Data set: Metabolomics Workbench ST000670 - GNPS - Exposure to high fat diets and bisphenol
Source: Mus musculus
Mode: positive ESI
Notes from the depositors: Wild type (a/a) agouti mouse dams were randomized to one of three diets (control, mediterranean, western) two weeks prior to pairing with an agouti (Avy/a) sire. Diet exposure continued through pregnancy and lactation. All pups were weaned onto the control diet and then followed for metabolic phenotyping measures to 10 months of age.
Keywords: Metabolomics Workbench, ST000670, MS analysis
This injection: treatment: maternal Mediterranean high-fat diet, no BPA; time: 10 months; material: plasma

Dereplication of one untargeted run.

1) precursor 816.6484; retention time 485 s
816.6487 = 10000 "precursor" | 801.6832 = 2057 | 758.5707 = 96 | 185.0760 = 64 | 184.0739 = 3042 "C5H15NO4P+"
-> Fragments are those of a phosphatidylcholine. Mass fits PC 38:1, C46H90NO8P, as [M+H]+. Only the total of carbons and double bonds is known.

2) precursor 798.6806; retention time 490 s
798.6808 = 4883 "precursor" | 780.6727 = 10000 "C47H90NO7+ loss of H2O" | 762.5969 = 2915 | 636.6278 = 573 "C41H82NO3+" | 618.6188 = 4746 "C41H80NO2+" | 600.6058 = 1203 "C41H78NO+" | 579.5346 = 349 | 391.2850 = 204 | 282.2791 = 254 | 264.2689 = 2532 "C18H34N+" | 184.0729 = 654
-> Ion formula C47H92NO8+; adduct and structure open. Likely class: Sphingolipids. Estimated probability 1.00.

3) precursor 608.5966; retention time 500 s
608.5956 = 2078 "precursor" | 590.5861 = 10000 "C39H76NO2+ loss of H2O" | 572.5758 = 1014 "C39H74NO+ loss of 2 H2O" | 320.3326 = 204 | 268.2637 = 461 "C17H34NO+" | 264.2673 = 1134 "C18H34N+" | 250.2525 = 3430 "C17H32N+" | 238.2534 = 407 "C16H32N+" | 236.2374 = 1193 "C16H30N+"
-> Ion formula C39H78NO3+; adduct and structure open. Likely class: Sphingolipids. Estimated probability 1.00.

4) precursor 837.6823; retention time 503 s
837.6820 = 10000 "precursor" | 835.1756 = 64 | 835.0002 = 62 | 834.6779 = 440 | 778.6093 = 2041 "C44H86NNaO6P+ loss of C3H9N" | 654.6163 = 1064
-> [M+Na]+ of SM 42:1;O2, C47H95N2O6P. Estimated probability 0.93.

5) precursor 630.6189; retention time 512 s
630.6188 = 10000 "precursor" | 622.6137 = 867 | 612.6084 = 622 "C42H78NO+ loss of H2O" | 604.6032 = 6084 "C40H78NO2+ loss of C2H2" | 586.5934 = 617 "C40H76NO+ loss of C2H4O" | 574.5908 = 183 | 282.2793 = 1168 "C18H36NO+" | 264.2686 = 8730 "C18H34N+" | 252.2682 = 665 "C17H34N+"
-> Ion formula C42H80NO2+; adduct and structure open. Likely class: Sphingolipids. Estimated probability 1.00.

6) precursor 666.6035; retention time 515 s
666.6082 = 4995 "precursor" | 649.5721 = 1108 "C41H77O5+ loss of NH3" | 631.5640 = 10000 "C41H75O4+ loss of H2O + NH3" | 621.3185 = 352 | 621.2984 = 313 | 534.5233 = 4458 "C35H68NO2+" | 534.3002 = 943 | 516.5111 = 1421 "C35H66NO+" | 391.2820 = 1499 | 369.3505 = 2240 | 367.3199 = 4553 "C23H43O3+" | 339.2903 = 5088 "C21H39O3+" | 331.2158 = 343 | 294.2794 = 554 "C19H36NO+" | 279.1555 = 648 | 264.2706 = 350 | 149.0229 = 1653 "C8H5O3+" | 123.1156 = 296
-> Ion formula C41H80NO5+; adduct and structure open. Likely class: Glycerolipids. Estimated probability 1.00.

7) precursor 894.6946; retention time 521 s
894.6965 = 10000 "precursor" | 870.6934 = 3987 | 848.6974 = 383 | 829.7088 = 662 | 184.0728 = 2130 "C5H15NO4P+"
-> Lipid: PC 44:4 (C52H96NO8P, [M+H]+).

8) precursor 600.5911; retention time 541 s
600.5927 = 1600 "precursor" | 583.5654 = 2489 "C37H75O4+ loss of NH3" | 583.3952 = 413 | 565.5569 = 10000 "C37H73O3+ loss of H2O + NH3" | 529.4639 = 6045 | 529.3793 = 547 | 487.4515 = 1133 | 439.3797 = 476 | 415.2546 = 1110 | 383.3168 = 656 | 355.2816 = 250 | 341.3047 = 523 | 313.2752 = 4358 "C19H37O3+" | 235.1679 = 798 | 219.1766 = 512 | 217.1600 = 232 | 177.1128 = 311 | 133.0850 = 620
-> C37H78NO4+; most likely C37H74O4 as [M+NH4]+. No structure assigned. Likely class: Glycerolipids. Estimated probability 1.00.

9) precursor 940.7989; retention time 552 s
940.7985 = 10000 "precursor" | 923.7716 = 811 "C59H103O7+ loss of NH3" | 912.7643 = 6089 "C57H102NO7+ loss of C2H4" | 912.6904 = 628 | 905.7622 = 4463 "C59H101O6+ loss of H2O + NH3" | 895.7395 = 2202 "C57H99O7+ loss of C2H7N" | 877.7296 = 541 "C57H97O6+ loss of C2H9NO" | 856.7157 = 1654 "C57H94NO4+ loss of C2H12O3" | 625.5189 = 631 "C41H69O4+" | 623.5063 = 1011 "C41H67O4+" | 619.5304 = 507 "C39H71O5+" | 615.4985 = 4189 "C39H67O5+" | 613.4803 = 523 "C39H65O5+" | 603.5366 = 379 "C39H71O4+" | 601.5185 = 5117 "C39H69O4+" | 599.5049 = 2404 "C39H67O4+" | 337.2723 = 294 "C21H37O3+" | 287.2385 = 406 "C20H31O+"
-> Ion formula C59H106NO7+; adduct and structure open. Likely class: Glycerolipids. Estimated probability 0.94.

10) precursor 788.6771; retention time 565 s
788.6749 = 10000 "precursor" | 771.6503 = 624 "C49H87O6+ loss of NH3" | 694.6382 = 82 | 694.5397 = 178 | 680.6213 = 2502 "C42H82NO5+" | 663.4523 = 80 | 662.6828 = 83 | 616.1724 = 80 | 601.5137 = 97 | 599.5031 = 1637 "C39H67O4+" | 579.5318 = 1588 "C37H71O4+" | 493.4267 = 143 "C31H57O4+" | 491.4098 = 3101 "C31H55O4+" | 489.3925 = 202 "C31H53O4+" | 484.6593 = 81 | 185.0747 = 101 | 184.0726 = 1378 | 102.1279 = 138 "C6H16N+"
-> Precursor ion composition C49H90NO6+; no structure assigned.

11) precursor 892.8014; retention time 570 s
892.7970 = 10000 "precursor" | 875.7648 = 1810 "C55H103O7+ loss of NH3" | 857.7608 = 6191 "C55H101O6+ loss of H2O + NH3" | 845.6802 = 573 | 839.7516 = 455 "C55H99O5+ loss of 2 H2O + NH3" | 803.7754 = 250 | 803.6600 = 1915 | 803.5427 = 1895 | 774.6705 = 702 | 774.6215 = 270 | 619.5248 = 627 | 603.5336 = 4204 "C39H71O4+" | 601.5192 = 5522 | 579.5284 = 251 | 577.5195 = 5234 "C37H69O4+" | 575.5031 = 7627 "C37H67O4+" | 573.4822 = 303 | 413.2664 = 3926 "C26H37O4+"
-> C55H106NO7+; most likely C55H102O7 as [M+NH4]+. No structure assigned. Likely class: Glycerolipids. Estimated probability 0.96.

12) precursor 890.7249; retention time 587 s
890.7256 = 10000 "precursor" | 873.7546 = 726 | 873.6992 = 893 "C55H94NaO6+ loss of NH3" | 857.7369 = 2261 | 857.6384 = 279 | 855.7412 = 492 | 821.6655 = 3455 | 625.5228 = 1042 "C41H69O4+" | 623.5052 = 709 | 617.5168 = 1346 | 603.5323 = 264 | 599.5015 = 373 | 591.5002 = 1194 | 577.5216 = 1483 | 575.5073 = 376 | 569.4590 = 816 | 545.4553 = 253 | 339.2932 = 309
-> Ion formula C55H97NNaO6+; adduct and structure open. Another ion of the same compound would help confirm this. Estimated probability 0.95.

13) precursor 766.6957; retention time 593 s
766.6920 = 10000 "precursor" | 708.6280 = 1622 | 673.6005 = 418 | 658.6534 = 1974 "C44H84NO2+" | 640.6307 = 859 | 616.1802 = 1187 | 577.5217 = 2817 "C37H69O4+" | 549.5049 = 395 | 549.4847 = 321 "C35H65O4+" | 523.4702 = 321 "C33H63O4+" | 521.4609 = 1295 "C33H61O4+" | 495.4424 = 444 "C31H59O4+" | 493.4237 = 3289 "C31H57O4+" | 467.4089 = 2681 "C29H55O4+" | 465.3936 = 318 "C29H53O4+" | 370.3513 = 444 | 369.3525 = 2136 "C27H45+" | 338.3441 = 457 "C22H44NO+"
-> Ion formula C47H92NO6+; adduct and structure open. Likely class: Glycerolipids. Estimated probability 0.99.

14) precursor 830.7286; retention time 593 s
830.7218 = 6226 "precursor" | 813.7008 = 235 | 792.7067 = 10000 "C49H94NO6+ loss of C3H2" | 792.6060 = 233 | 766.6979 = 316 | 603.5325 = 1027 "C39H71O4+" | 599.5017 = 357 | 575.5031 = 5337 "C37H67O4+" | 557.4537 = 339 | 549.4891 = 751 "C35H65O4+" | 547.4735 = 2061 "C35H63O4+" | 533.4546 = 1120 "C34H61O4+" | 521.4566 = 2103 "C33H61O4+" | 519.4415 = 4280 "C33H59O4+" | 495.4427 = 4207 "C31H59O4+" | 493.4261 = 2191 "C31H57O4+" | 263.2368 = 223
-> Ion formula C52H96NO6+; adduct and structure open. Likely class: Glycerolipids. Estimated probability 0.97.

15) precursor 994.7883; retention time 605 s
994.7853 = 10000 "precursor" | 991.5875 = 78 | 990.8440 = 1759 | 977.7560 = 355 "C65H101O6+ loss of NH3" | 948.7949 = 139 | 697.5148 = 54 | 673.5178 = 1107 "C45H69O4+" | 671.5015 = 118 "C45H67O4+" | 649.5165 = 631 "C43H69O4+" | 647.5020 = 875 "C43H67O4+" | 387.2889 = 107 "C25H39O3+" | 361.2737 = 144 "C23H37O3+" | 287.2375 = 75 "C20H31O+" | 269.2254 = 81 "C20H29+" | 203.1781 = 115 "C15H23+" | 116.1427 = 66
-> Lipid: TG 62:13 (C65H100O6, [M+NH4]+). Sum composition; the individual chains are not resolved.

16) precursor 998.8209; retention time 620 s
998.8177 = 10000 "precursor" | 981.7907 = 357 "C65H105O6+ loss of NH3" | 972.8007 = 2159 "C63H106NO6+ loss of C2H2" | 955.7767 = 224 "C63H103O6+ loss of C2H5N" | 725.5495 = 68 | 699.5372 = 238 "C47H71O4+" | 677.5489 = 311 "C45H73O4+" | 675.5366 = 98 "C45H71O4+" | 673.5185 = 208 "C45H69O4+" | 653.5502 = 417 "C43H73O4+" | 651.5338 = 2327 "C43H71O4+" | 649.5186 = 211 "C43H69O4+" | 627.5314 = 161 "C41H71O4+" | 625.5178 = 1263 "C41H69O4+" | 623.5018 = 208 "C41H67O4+" | 339.2900 = 232 "C21H39O3+" | 313.2534 = 167 "C22H33O+" | 295.2421 = 78
-> Ion formula C65H108NO6+; adduct and structure open. Likely class: Glycerolipids. Estimated probability 0.97.

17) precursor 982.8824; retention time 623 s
982.8773 = 10000 "precursor" | 965.7355 = 240 | 948.8053 = 1266 | 931.7765 = 609 | 675.5371 = 130 | 651.5326 = 812 | 649.5179 = 1586 | 627.5345 = 1099 "C41H71O4+" | 625.5190 = 936 "C41H69O4+" | 623.5073 = 103 | 603.5339 = 1549 "C39H71O4+" | 601.5186 = 2871 "C39H69O4+" | 339.2901 = 404 "C21H39O3+" | 337.2738 = 105 | 313.2558 = 86 | 265.2545 = 87 | 102.1283 = 2250 | 88.1127 = 88
-> Ion formula C63H116NO6+; adduct and structure open. Likely class: Glycerolipids. Estimated probability 0.93.

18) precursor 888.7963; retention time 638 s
888.8026 = 10000 "precursor" | 871.7715 = 258 "C56H103O6+ loss of NH3" | 870.8646 = 1671 | 824.7698 = 1024 "C51H102NO6+ loss of C5H4" | 617.5502 = 165 "C40H73O4+" | 615.5333 = 981 "C40H71O4+" | 614.6227 = 253 "C42H80NO+" | 603.5344 = 635 "C39H71O4+" | 601.5179 = 1338 "C39H69O4+" | 591.5344 = 1694 "C38H71O4+" | 589.5185 = 2103 "C38H69O4+" | 587.5048 = 150 "C38H67O4+" | 586.5898 = 108 "C40H76NO+" | 577.5203 = 331 "C37H69O4+" | 575.5042 = 681 "C37H67O4+" | 563.5030 = 125 "C36H67O4+" | 551.5040 = 1309 "C35H67O4+" | 264.2674 = 329 "C18H34N+"
-> Ion formula C56H106NO6+; adduct and structure open. Likely class: Glycerolipids. Estimated probability 1.00.

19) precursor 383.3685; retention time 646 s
383.3674 = 10000 "precursor" | 369.3520 = 3972 "C27H45+ loss of CH2" | 287.2732 = 399 "C21H35+ loss of C7H12" | 259.2431 = 346 "C19H31+" | 257.2258 = 385 "C19H29+" | 243.2117 = 519 "C18H27+" | 215.1800 = 608 "C16H23+" | 201.1648 = 423 "C15H21+" | 189.1630 = 488 "C14H21+" | 175.1478 = 784 "C13H19+" | 161.1325 = 1836 "C12H17+" | 159.1166 = 418 "C12H15+" | 149.1324 = 608 "C11H17+" | 147.1162 = 1724 "C11H15+" | 145.1006 = 348 "C11H13+" | 135.1169 = 836 "C10H15+" | 133.1009 = 542 "C10H13+" | 119.0858 = 382 "C9H11+"
-> Ion formula C28H47+; adduct and structure open. Likely class: Steroids and steroid derivatives. Estimated probability 0.97.
Candidates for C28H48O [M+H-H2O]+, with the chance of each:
  Campesterol, CC(C)C(C)CCC(C)C1CCC2C3CC=C4CC(O)CCC4(C)C3CCC12C (0.08)
  CCC(C)CCCC(C)C1CCC2C3CC=C4CC(O)CCC4(C)C3CCC12C (0.04)
  not listed (0.88)

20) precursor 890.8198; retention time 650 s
890.8182 = 10000 "precursor" | 695.6487 = 557 | 695.5772 = 559 | 631.5699 = 150 "C41H75O4+" | 617.5518 = 1790 "C40H73O4+" | 605.5521 = 170 "C39H73O4+" | 603.5345 = 1039 "C39H71O4+" | 593.5516 = 1274 "C38H73O4+" | 591.5367 = 1812 "C38H71O4+" | 589.5177 = 403 "C38H69O4+" | 580.5401 = 413 | 577.5199 = 839 "C37H69O4+" | 575.5051 = 1095 "C37H67O4+" | 561.4896 = 133 "C36H65O4+" | 372.3618 = 281 | 371.3593 = 730 | 370.3559 = 675 | 369.3522 = 356 "C27H45+"
-> Ion formula C56H108NO6+; adduct and structure open. Likely class: Glycerolipids. Estimated probability 1.00.

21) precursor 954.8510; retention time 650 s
954.8486 = 10000 "precursor" | 937.8232 = 807 "C61H109O6+ loss of NH3" | 919.8095 = 95 "C61H107O5+ loss of H2O + NH3" | 890.8163 = 243 "C56H108NO6+ loss of C5H4" | 681.5822 = 296 "C45H77O4+" | 657.5828 = 102 "C43H77O4+" | 655.5667 = 1072 "C43H75O4+" | 653.5496 = 337 "C43H73O4+" | 633.5820 = 302 "C41H77O4+" | 631.5665 = 1096 "C41H75O4+" | 629.5497 = 224 "C41H73O4+" | 627.5347 = 373 "C41H71O4+" | 625.5179 = 59 "C41H69O4+" | 605.5503 = 413 "C39H73O4+" | 603.5347 = 390 "C39H71O4+" | 577.5193 = 340 "C37H69O4+" | 339.2889 = 115 "C21H39O3+" | 289.2525 = 66 "C20H33O+"
-> Ion formula C61H112NO6+; adduct and structure open. Likely class: Glycerolipids. Estimated probability 0.99.

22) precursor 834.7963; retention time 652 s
834.7880 = 6807 "precursor" | 817.7645 = 894 "C53H101O5+ loss of NH3" | 697.5908 = 9917 | 694.6450 = 219 | 589.5503 = 293 | 575.5032 = 1866 | 565.5608 = 240 | 561.5257 = 6714 "C37H69O3+" | 537.5251 = 10000 "C35H69O3+" | 370.3540 = 266 | 329.2450 = 375 | 184.0719 = 281
-> C53H104NO5+; most likely C53H100O5 as [M+NH4]+. No structure assigned. Likely class: Glycerolipids. Estimated probability 0.94.

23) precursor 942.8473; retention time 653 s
942.8505 = 10000 "precursor" | 925.8235 = 926 "C60H109O6+ loss of NH3" | 916.8340 = 1361 "C58H110NO6+ loss of C2H2" | 898.8953 = 294 | 860.8046 = 117 | 647.6000 = 96 | 645.5826 = 2952 "C42H77O4+" | 643.5682 = 545 "C42H75O4+" | 629.5517 = 195 "C41H73O4+" | 627.5315 = 118 "C41H71O4+" | 619.5656 = 447 "C40H75O4+" | 617.5509 = 524 "C40H73O4+" | 615.5383 = 159 "C40H71O4+" | 603.5330 = 150 "C39H71O4+" | 601.5212 = 392 "C39H69O4+" | 599.5042 = 1841 "C39H67O4+" | 591.5366 = 101 | 563.5366 = 104
-> Ion formula C60H112NO6+; adduct and structure open. Likely class: Glycerolipids. Estimated probability 0.99.

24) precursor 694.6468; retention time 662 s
694.6506 = 3958 "precursor" | 579.5345 = 4409 | 397.3838 = 10000 "C29H49+" | 370.3562 = 1697 | 369.3520 = 5620 "C27H45+" | 243.2105 = 279 | 175.1477 = 262 | 161.1318 = 428 "C12H17+" | 149.1327 = 201 | 147.1169 = 378 | 135.1166 = 227
-> Ion formula C47H84NO2+; adduct and structure open. Likely class: Steroids and steroid derivatives. Estimated probability 1.00.

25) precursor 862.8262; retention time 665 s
862.8232 = 5981 "precursor" | 845.7965 = 792 "C55H105O5+ loss of NH3" | 603.5352 = 307 | 589.5562 = 5420 "C39H73O3+" | 575.5040 = 1671 | 565.5561 = 10000 "C37H73O3+" | 563.5401 = 714 "C37H71O3+" | 561.5227 = 651 "C37H69O3+"
-> Ion formula C55H108NO5+; adduct and structure open. Likely class: Glycerolipids. Estimated probability 1.00.

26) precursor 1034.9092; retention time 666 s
1034.9115 = 10000 "precursor" | 1017.8833 = 1116 "C67H117O6+ loss of NH3" | 999.8728 = 65 "C67H115O5+ loss of H2O + NH3" | 862.8218 = 376 "C55H108NO5+" | 761.6440 = 135 "C51H85O4+" | 737.6439 = 99 "C49H85O4+" | 735.6282 = 1082 "C49H83O4+" | 707.5983 = 265 "C47H79O4+" | 685.6132 = 101 "C45H81O4+" | 679.5662 = 247 "C45H75O4+" | 659.5974 = 603 "C43H79O4+" | 631.5655 = 104 "C41H75O4+" | 603.5337 = 494 "C39H71O4+" | 589.5563 = 425 "C39H73O3+" | 577.5200 = 189 "C37H69O4+" | 575.5027 = 202 "C37H67O4+" | 565.5550 = 713 | 339.2895 = 72 "C21H39O3+"
-> Ion formula C67H120NO6+; adduct and structure open. Likely class: Glycerolipids. Estimated probability 0.92.

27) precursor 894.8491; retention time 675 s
894.8561 = 3518 "precursor" | 864.8360 = 3083 "C55H110NO5+ loss of CH2O" | 864.7938 = 1829 | 847.8099 = 762 "C55H107O5+ loss of CH5NO" | 619.6039 = 427 "C41H79O3+" | 607.5642 = 1159 "C39H75O4+" | 605.5477 = 329 | 595.5882 = 302 | 594.5784 = 347 | 593.5835 = 522 "C39H77O3+" | 591.5695 = 8071 "C39H75O3+" | 579.5355 = 739 "C37H71O4+" | 577.5175 = 2039 | 565.5554 = 10000 "C37H73O3+" | 563.5422 = 1012 "C37H71O3+" | 537.5228 = 417 "C35H69O3+"
-> Ion formula C56H112NO6+; adduct and structure open. Likely class: Glycerolipids. Estimated probability 0.97.

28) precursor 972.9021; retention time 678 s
972.8954 = 10000 "precursor" | 955.8676 = 206 "C62H115O6+ loss of NH3" | 916.8673 = 1533 "C59H114NO5+ loss of C3H4O" | 899.8381 = 509 "C59H111O5+ loss of C3H7NO" | 675.6274 = 1897 "C44H83O4+" | 673.6110 = 2076 "C44H81O4+" | 643.6015 = 728 "C43H79O3+" | 629.5486 = 169 "C41H73O4+" | 619.6010 = 3938 "C41H79O3+" | 617.5857 = 1903 "C41H77O3+" | 603.5393 = 132 | 601.5175 = 2893 "C39H69O4+" | 589.5515 = 204 "C39H73O3+" | 575.5033 = 257 "C37H67O4+"
-> Ion formula C62H118NO6+; adduct and structure open. Likely class: Glycerolipids. Estimated probability 0.99.

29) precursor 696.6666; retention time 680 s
696.6666 = 2542 "precursor" | 593.5881 = 7134 | 581.5399 = 1145 | 579.5387 = 253 | 413.2667 = 1115 | 397.3837 = 3176 "C29H49+" | 369.3523 = 10000 "C27H45+" | 328.2357 = 271 | 327.2314 = 385 | 287.2745 = 231 | 243.2099 = 270 | 189.1669 = 224 | 175.1472 = 273 | 161.1343 = 466 | 147.1165 = 333 | 135.1160 = 311
-> Ion formula C47H86NO2+; adduct and structure open. Likely class: Steroids and steroid derivatives. Estimated probability 1.00.
